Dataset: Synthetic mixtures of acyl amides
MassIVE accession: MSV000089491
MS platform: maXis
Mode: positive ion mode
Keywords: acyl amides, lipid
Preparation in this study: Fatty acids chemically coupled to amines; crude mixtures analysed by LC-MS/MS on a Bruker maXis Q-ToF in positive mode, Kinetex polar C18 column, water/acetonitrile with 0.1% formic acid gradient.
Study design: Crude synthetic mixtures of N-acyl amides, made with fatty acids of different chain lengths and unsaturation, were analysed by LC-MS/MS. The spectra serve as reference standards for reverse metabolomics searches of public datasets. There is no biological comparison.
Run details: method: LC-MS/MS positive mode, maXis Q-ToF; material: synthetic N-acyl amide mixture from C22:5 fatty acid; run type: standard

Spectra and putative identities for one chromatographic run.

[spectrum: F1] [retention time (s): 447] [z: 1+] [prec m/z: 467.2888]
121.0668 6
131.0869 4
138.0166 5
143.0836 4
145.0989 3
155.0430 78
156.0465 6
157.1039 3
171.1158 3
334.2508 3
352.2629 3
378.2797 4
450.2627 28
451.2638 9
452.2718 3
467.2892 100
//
Likely formula C26H40N2O4 ([M+Na]+, ion C26H40N2NaO4+). Likely class: Carboxylic acids and derivatives.
Annotated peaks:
  467.2892 = C26H40N2NaO4+ (precursor)
  450.2627 = C26H37NNaO4+ (loss of NH3)
  378.2797 = C26H36NO+ (loss of H4NNaO3)
  155.0430 = C4H8N2NaO3+
  138.0166 = C4H5NNaO3+
  131.0869 = C10H11+

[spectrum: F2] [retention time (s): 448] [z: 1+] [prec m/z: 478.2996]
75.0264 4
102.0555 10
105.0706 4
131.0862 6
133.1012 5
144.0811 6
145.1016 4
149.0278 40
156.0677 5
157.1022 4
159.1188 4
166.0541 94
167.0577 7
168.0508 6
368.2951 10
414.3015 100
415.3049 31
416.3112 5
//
Likely formula C27H43NO4S ([M+H]+, ion C27H44NO4S+).
Annotated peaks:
  414.3015 = C26H40NO3+ (loss of CH4OS)
  368.2951 = C25H38NO+ (loss of C2H6O3S)
  166.0541 = C5H12NO3S+
  149.0278 = C5H9O3S+
  145.1016 = C11H13+
  144.0811 = C10H10N+
  133.1012 = C10H13+
  131.0862 = C10H11+
  102.0555 = C4H8NO2+

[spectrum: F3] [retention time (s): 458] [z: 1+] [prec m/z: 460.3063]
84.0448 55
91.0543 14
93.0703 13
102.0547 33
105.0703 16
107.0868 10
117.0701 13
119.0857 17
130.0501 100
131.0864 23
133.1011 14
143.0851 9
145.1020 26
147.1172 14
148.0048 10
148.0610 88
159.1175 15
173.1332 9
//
Likely formula C27H41NO5 ([M+H]+, ion C27H42NO5+).
Annotated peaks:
  173.1332 = C13H17+
  159.1175 = C12H15+
  148.0610 = C5H10NO4+
  147.1172 = C11H15+
  145.1020 = C11H13+
  143.0851 = C11H11+
  133.1011 = C10H13+
  131.0864 = C10H11+
  130.0501 = C5H8NO3+
  119.0857 = C9H11+
  117.0701 = C9H9+
  107.0868 = C8H11+
  105.0703 = C8H9+
  102.0547 = C4H8NO2+
  93.0703 = C7H9+
  91.0543 = C7H7+
  84.0448 = C4H6NO+

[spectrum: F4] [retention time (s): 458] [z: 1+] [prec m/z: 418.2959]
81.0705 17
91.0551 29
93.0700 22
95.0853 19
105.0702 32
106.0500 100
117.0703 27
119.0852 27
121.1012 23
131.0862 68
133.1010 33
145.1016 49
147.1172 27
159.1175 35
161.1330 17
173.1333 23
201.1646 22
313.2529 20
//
Likely formula C25H39NO4 ([M+H]+, ion C25H40NO4+). Likely class: Carboxylic acids and derivatives.
Annotated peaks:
  313.2529 = C22H33O+ (loss of C3H7NO3)
  201.1646 = C15H21+
  173.1333 = C13H17+
  161.1330 = C12H17+
  159.1175 = C12H15+
  147.1172 = C11H15+
  145.1016 = C11H13+
  133.1010 = C10H13+
  131.0862 = C10H11+
  121.1012 = C9H13+
  119.0852 = C9H11+
  117.0703 = C9H9+
  106.0500 = C3H8NO3+
  105.0702 = C8H9+
  95.0853 = C7H11+
  93.0700 = C7H9+
  91.0551 = C7H7+
  81.0705 = C6H9+

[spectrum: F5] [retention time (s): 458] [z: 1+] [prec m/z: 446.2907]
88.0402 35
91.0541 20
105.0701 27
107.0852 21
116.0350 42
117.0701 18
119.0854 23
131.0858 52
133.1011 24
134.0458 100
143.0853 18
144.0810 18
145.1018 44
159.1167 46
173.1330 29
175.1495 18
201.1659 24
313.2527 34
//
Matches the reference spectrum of FA 22:5 amide of aspartic acid: C26H39NO5, ion [M+H]+. The chain is known only by its carbons and double bonds. Class: N-acyl amide.
Annotated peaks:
  313.2527 = C22H33O+ (loss of C4H7NO4)
  175.1495 = C13H19+
  173.1330 = C13H17+
  159.1167 = C12H15+
  145.1018 = C11H13+
  144.0810 = C10H10N+
  143.0853 = C11H11+
  134.0458 = C4H8NO4+
  133.1011 = C10H13+
  131.0858 = C10H11+
  119.0854 = C9H11+
  117.0701 = C9H9+
  116.0350 = C4H6NO3+
  107.0852 = C8H11+
  105.0701 = C8H9+
  91.0541 = C7H7+
  88.0402 = C3H6NO2+

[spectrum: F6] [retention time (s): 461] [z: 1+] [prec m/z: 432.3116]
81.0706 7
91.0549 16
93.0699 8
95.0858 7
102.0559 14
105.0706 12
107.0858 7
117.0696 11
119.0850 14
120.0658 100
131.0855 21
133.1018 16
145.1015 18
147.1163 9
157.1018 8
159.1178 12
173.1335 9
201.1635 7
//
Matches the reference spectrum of FA 22:5 amide of threonine: C26H41NO4, ion [M+H]+. Class: N-acyl amide.
Annotated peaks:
  201.1635 = C15H21+
  173.1335 = C13H17+
  159.1178 = C12H15+
  157.1018 = C12H13+
  147.1163 = C11H15+
  145.1015 = C11H13+
  133.1018 = C10H13+
  131.0855 = C10H11+
  120.0658 = C4H10NO3+
  119.0850 = C9H11+
  117.0696 = C9H9+
  107.0858 = C8H11+
  105.0706 = C8H9+
  102.0559 = C4H8NO2+
  95.0858 = C7H11+
  93.0699 = C7H9+
  91.0549 = C7H7+
  81.0706 = C6H9+

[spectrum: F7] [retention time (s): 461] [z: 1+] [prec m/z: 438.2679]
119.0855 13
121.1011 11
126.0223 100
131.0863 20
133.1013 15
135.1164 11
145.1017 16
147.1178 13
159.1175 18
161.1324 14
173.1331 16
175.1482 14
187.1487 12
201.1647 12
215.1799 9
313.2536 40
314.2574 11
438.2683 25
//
Composition C24H40NO4S+; not identified further. Likely class: Fatty Acyls.
Annotated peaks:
  438.2683 = C24H40NO4S+ (precursor)
  313.2536 = C22H33O+ (loss of C2H7NO3S)
  215.1799 = C16H23+
  201.1647 = C15H21+
  187.1487 = C14H19+
  175.1482 = C13H19+
  173.1331 = C13H17+
  161.1324 = C12H17+
  159.1175 = C12H15+
  147.1178 = C11H15+
  145.1017 = C11H13+
  135.1164 = C10H15+
  133.1013 = C10H13+
  131.0863 = C10H11+
  126.0223 = C2H8NO3S+
  121.1011 = C9H13+
  119.0855 = C9H11+

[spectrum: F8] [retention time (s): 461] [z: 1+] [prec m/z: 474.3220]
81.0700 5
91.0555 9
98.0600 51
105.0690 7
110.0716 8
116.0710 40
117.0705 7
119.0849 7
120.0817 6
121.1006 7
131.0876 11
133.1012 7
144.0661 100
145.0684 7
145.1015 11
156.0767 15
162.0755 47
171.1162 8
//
Lipid FA 22:5 amide of aminoadipate (C28H43NO5, [M+H]+), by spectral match. Belongs to N-acyl amide.
Annotated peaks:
  145.1015 = C11H13+
  144.0661 = C6H10NO3+
  133.1012 = C10H13+
  120.0817 = C8H10N+
  117.0705 = C9H9+
  116.0710 = C5H10NO2+
  98.0600 = C5H8NO+
  91.0555 = C7H7+
  81.0700 = C6H9+

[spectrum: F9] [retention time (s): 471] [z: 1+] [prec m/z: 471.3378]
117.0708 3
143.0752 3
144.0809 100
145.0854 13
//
Composition C32H43N2O+; not identified further.
Annotated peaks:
  144.0809 = C10H10N+

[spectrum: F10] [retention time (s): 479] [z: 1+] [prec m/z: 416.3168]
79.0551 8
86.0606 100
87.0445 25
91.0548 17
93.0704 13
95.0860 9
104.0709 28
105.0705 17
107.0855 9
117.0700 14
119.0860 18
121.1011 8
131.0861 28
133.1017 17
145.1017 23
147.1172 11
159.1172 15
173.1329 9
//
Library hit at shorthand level: FA 22:5 amide of gamma-aminobutyric acid | C26H41NO3 | [M+H]+.
Annotated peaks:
  173.1329 = C13H17+
  159.1172 = C12H15+
  147.1172 = C11H15+
  145.1017 = C11H13+
  133.1017 = C10H13+
  131.0861 = C10H11+
  121.1011 = C9H13+
  119.0860 = C9H11+
  117.0700 = C9H9+
  107.0855 = C8H11+
  105.0705 = C8H9+
  104.0709 = C4H10NO2+
  95.0860 = C7H11+
  93.0704 = C7H9+
  91.0548 = C7H7+
  87.0445 = C4H7O2+
  86.0606 = C4H8NO+
  79.0551 = C6H7+

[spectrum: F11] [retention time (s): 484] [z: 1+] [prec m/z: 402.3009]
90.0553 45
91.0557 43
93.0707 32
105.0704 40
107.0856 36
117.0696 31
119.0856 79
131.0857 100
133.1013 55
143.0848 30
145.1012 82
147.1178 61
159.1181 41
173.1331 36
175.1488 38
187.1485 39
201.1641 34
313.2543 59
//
Composition C25H40NO3+; not identified further. Likely class: Carboxylic acids and derivatives.
Annotated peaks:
  313.2543 = C22H33O+ (loss of C3H7NO2)
  201.1641 = C15H21+
  187.1485 = C14H19+
  175.1488 = C13H19+
  173.1331 = C13H17+
  159.1181 = C12H15+
  147.1178 = C11H15+
  145.1012 = C11H13+
  133.1013 = C10H13+
  131.0857 = C10H11+
  119.0856 = C9H11+
  117.0696 = C9H9+
  107.0856 = C8H11+
  105.0704 = C8H9+
  93.0707 = C7H9+
  90.0553 = C3H8NO2+

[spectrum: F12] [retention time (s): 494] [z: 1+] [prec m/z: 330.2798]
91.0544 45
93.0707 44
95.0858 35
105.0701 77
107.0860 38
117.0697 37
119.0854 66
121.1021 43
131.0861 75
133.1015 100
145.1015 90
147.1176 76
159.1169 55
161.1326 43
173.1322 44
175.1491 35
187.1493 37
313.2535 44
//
Composition C22H36NO+; not identified further.
Annotated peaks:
  313.2535 = C22H33O+ (loss of NH3)
  187.1493 = C14H19+ (loss of C8H17NO)
  175.1491 = C13H19+ (loss of C9H17NO)
  173.1322 = C13H17+ (loss of C9H19NO)
  161.1326 = C12H17+ (loss of C10H19NO)
  159.1169 = C12H15+ (loss of C10H21NO)
  147.1176 = C11H15+ (loss of C11H21NO)
  145.1015 = C11H13+ (loss of C11H23NO)
  133.1015 = C10H13+ (loss of C12H23NO)
  131.0861 = C10H11+ (loss of C12H25NO)
  121.1021 = C9H13+
  119.0854 = C9H11+
  117.0697 = C9H9+
  107.0860 = C8H11+
  105.0701 = C8H9+
  95.0858 = C7H11+
  93.0707 = C7H9+
  91.0544 = C7H7+

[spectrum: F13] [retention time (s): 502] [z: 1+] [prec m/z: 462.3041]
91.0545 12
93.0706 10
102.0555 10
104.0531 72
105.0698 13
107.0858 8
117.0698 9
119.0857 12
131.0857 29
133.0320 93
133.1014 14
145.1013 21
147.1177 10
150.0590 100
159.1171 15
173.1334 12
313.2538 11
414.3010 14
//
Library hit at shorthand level: FA 22:5 amide of methionine | C27H43NO3S | [M+H]+. Double-bond position and branching are not determined. Compound class: N-acyl amide.
Annotated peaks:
  414.3010 = C26H40NO3+ (loss of CH4S)
  313.2538 = C22H33O+ (loss of C5H11NO2S)
  173.1334 = C13H17+
  159.1171 = C12H15+
  150.0590 = C5H12NO2S+
  147.1177 = C11H15+
  145.1013 = C11H13+
  133.1014 = C10H13+
  133.0320 = C5H9O2S+
  131.0857 = C10H11+
  119.0857 = C9H11+
  117.0698 = C9H9+
  107.0858 = C8H11+
  105.0698 = C8H9+
  104.0531 = C4H10NS+
  102.0555 = C4H8NO2+
  93.0706 = C7H9+
  91.0545 = C7H7+

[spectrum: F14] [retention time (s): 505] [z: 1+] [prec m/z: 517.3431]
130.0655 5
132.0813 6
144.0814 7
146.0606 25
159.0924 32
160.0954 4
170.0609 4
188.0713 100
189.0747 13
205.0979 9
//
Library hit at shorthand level: FA 22:5 amide of tryptophan | C33H44N2O3 | [M+H]+. The chain is known only by its carbons and double bonds. Compound class: N-acyl amide.
Annotated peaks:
  205.0979 = C11H13N2O2+
  188.0713 = C11H10NO2+
  170.0609 = C11H8NO+
  159.0924 = C10H11N2+
  146.0606 = C9H8NO+
  144.0814 = C10H10N+
  132.0813 = C9H10N+
  130.0655 = C9H8N+

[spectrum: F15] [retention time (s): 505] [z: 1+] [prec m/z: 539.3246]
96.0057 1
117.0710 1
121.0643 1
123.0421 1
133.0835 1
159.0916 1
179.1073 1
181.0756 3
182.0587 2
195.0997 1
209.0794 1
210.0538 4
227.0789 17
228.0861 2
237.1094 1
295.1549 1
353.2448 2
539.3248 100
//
Likely formula C33H44N2O3 ([M+Na]+, ion C33H44N2NaO3+). Likely class: Carboxylic acids and derivatives. Another ion of the same compound would help confirm this.
Annotated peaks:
  539.3248 = C33H44N2NaO3+ (precursor)
  227.0789 = C11H12N2NaO2+
  210.0538 = C11H9NNaO2+
  195.0997 = C9H16NaO3+
  182.0587 = C10H9NNaO+
  179.1073 = C11H15O2+
  159.0916 = C10H11N2+
  121.0643 = C8H9O+
  117.0710 = C9H9+
  96.0057 = C2H3NNaO2+

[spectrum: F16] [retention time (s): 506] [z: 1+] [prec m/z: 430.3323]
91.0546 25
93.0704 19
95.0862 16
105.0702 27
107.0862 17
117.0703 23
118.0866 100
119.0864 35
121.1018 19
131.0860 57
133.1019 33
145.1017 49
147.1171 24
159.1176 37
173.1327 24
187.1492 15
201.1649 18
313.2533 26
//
C27H43NO3, seen as [M+H]+: FA 22:5 amide of valine. Double-bond position and branching are not determined.
Annotated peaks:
  313.2533 = C22H33O+ (loss of C5H11NO2)
  201.1649 = C15H21+
  187.1492 = C14H19+
  173.1327 = C13H17+
  159.1176 = C12H15+
  147.1171 = C11H15+
  145.1017 = C11H13+
  133.1019 = C10H13+
  131.0860 = C10H11+
  121.1018 = C9H13+
  119.0864 = C9H11+
  118.0866 = C5H12NO2+
  117.0703 = C9H9+
  107.0862 = C8H11+
  105.0702 = C8H9+
  95.0862 = C7H11+
  93.0704 = C7H9+
  91.0546 = C7H7+

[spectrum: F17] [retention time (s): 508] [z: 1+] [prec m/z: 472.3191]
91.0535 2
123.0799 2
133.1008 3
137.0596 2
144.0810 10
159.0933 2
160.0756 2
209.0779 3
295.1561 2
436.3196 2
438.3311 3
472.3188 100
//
Composition C30H43NNaO2+; not identified further. Another ion of the same compound would help confirm this.
Annotated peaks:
  472.3188 = C30H43NNaO2+ (precursor)
  295.1561 = C17H22NNaO2+•
  160.0756 = C10H10NO+
  144.0810 = C10H10N+
  137.0596 = C8H9O2+
  133.1008 = C10H13+
  123.0799 = C8H11O+

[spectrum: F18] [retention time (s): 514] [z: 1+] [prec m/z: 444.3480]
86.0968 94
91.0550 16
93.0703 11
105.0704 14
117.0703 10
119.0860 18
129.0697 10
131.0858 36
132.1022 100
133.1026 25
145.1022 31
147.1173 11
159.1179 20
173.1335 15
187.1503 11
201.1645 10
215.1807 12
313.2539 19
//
C28H45NO3, seen as [M+H]+: FA 22:5 amide of leucine. Double-bond position and branching are not determined.
Annotated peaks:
  313.2539 = C22H33O+ (loss of C6H13NO2)
  215.1807 = C16H23+
  201.1645 = C15H21+
  173.1335 = C13H17+
  159.1179 = C12H15+
  147.1173 = C11H15+
  145.1022 = C11H13+
  132.1022 = C6H14NO2+
  131.0858 = C10H11+
  129.0697 = C10H9+
  119.0860 = C9H11+
  117.0703 = C9H9+
  105.0704 = C8H9+
  93.0703 = C7H9+
  91.0550 = C7H7+
  86.0968 = C5H12N+

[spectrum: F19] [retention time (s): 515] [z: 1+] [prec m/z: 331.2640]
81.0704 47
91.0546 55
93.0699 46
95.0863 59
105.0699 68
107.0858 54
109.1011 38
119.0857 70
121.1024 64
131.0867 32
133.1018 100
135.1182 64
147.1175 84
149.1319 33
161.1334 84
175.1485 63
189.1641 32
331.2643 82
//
Likely formula C22H34O2 ([M+H]+, ion C22H35O2+).
Annotated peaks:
  331.2643 = C22H35O2+ (precursor)
  189.1641 = C14H21+ (loss of C8H14O2)
  175.1485 = C13H19+ (loss of C9H16O2)
  161.1334 = C12H17+ (loss of C10H18O2)
  147.1175 = C11H15+ (loss of C11H20O2)
  135.1182 = C10H15+ (loss of C12H20O2)
  133.1018 = C10H13+ (loss of C12H22O2)
  131.0867 = C10H11+
  121.1024 = C9H13+
  119.0857 = C9H11+
  109.1011 = C8H13+
  107.0858 = C8H11+
  105.0699 = C8H9+
  95.0863 = C7H11+
  93.0699 = C7H9+
  91.0546 = C7H7+
  81.0704 = C6H9+

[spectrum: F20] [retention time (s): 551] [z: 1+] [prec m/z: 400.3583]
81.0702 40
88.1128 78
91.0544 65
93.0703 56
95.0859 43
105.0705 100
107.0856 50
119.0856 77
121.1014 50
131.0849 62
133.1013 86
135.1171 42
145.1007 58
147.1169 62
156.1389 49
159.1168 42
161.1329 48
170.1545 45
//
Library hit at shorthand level: *NCCCCC with * = one 22:5 acyl chain | C27H45NO | [M+H]+. Double-bond position and branching are not determined.
Annotated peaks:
  170.1545 = C10H20NO+
  161.1329 = C12H17+
  159.1168 = C12H15+
  156.1389 = C9H18NO+
  147.1169 = C11H15+
  145.1007 = C11H13+
  135.1171 = C10H15+
  133.1013 = C10H13+
  121.1014 = C9H13+
  119.0856 = C9H11+
  107.0856 = C8H11+
  105.0705 = C8H9+
  95.0859 = C7H11+
  93.0703 = C7H9+
  91.0544 = C7H7+
  88.1128 = C5H14N+
  81.0702 = C6H9+
